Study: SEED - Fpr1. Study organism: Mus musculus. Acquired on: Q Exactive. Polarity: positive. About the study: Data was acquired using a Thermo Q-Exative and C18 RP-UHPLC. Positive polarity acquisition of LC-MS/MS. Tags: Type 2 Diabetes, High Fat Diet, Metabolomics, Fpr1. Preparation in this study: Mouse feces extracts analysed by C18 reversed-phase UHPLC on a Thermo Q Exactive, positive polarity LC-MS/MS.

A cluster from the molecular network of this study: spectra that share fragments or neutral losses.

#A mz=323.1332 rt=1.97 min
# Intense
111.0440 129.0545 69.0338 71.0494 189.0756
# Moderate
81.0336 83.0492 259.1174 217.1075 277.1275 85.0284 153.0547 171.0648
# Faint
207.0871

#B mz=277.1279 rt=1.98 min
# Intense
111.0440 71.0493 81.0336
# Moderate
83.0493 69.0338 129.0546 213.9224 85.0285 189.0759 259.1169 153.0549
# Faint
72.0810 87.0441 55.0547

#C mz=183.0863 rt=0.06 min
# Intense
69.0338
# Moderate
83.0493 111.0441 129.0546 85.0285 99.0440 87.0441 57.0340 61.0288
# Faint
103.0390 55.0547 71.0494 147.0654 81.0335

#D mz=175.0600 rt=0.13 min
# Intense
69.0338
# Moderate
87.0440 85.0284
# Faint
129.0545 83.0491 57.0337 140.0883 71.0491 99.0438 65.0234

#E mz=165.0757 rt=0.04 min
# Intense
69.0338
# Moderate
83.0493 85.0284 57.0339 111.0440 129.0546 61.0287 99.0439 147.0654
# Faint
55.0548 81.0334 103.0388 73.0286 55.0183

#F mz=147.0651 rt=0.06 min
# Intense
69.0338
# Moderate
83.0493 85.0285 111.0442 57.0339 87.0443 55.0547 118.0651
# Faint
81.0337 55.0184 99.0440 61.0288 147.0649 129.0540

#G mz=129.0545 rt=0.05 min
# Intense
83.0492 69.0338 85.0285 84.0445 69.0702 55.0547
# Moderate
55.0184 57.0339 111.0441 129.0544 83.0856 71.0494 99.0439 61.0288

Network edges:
C = E +H2O (18.0106)
C = F +H4O2 (36.0212)
C = G +H6O3 (54.0318)
A = C +C7H8O3 (140.0470)
D = F +CO (27.9949)
A = B +CH2O2 (46.0054)

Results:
C: Formula C6H14O6, ion [M+H]+. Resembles Mannitol (C(O)C(O)C(O)C(O)C(O)CO) but not peak for peak; possibly an isomer.
E: Assigned ions: 85.0284 C4H5O2+, 83.0493 C5H7O+, 69.0338 C4H5O+, 57.0339 C3H5O+. Ion formula C6H13O5+; adduct and structure open. Likely class: Organooxygen compounds.
F: Fragment formulas: 83.0493 C5H7O+, 69.0338 C4H5O+. Ion formula C6H11O4+; adduct and structure open.
G: Fragments: 83.0492 C5H7O+, 69.0338 C4H5O+. Ion formula C6H9O3+; adduct and structure open. Possibly formed in the source. May be an in-source fragment of E.
A: Ion C13H23O9+, likely [M+H]+ of C13H22O9; structure open.
D: Ion formula C7H11O5+; adduct and structure open.
B: Ion formula C12H21O7+; adduct and structure open. Co-elutes with A, which gives this ion as a fragment: possibly formed in the source.
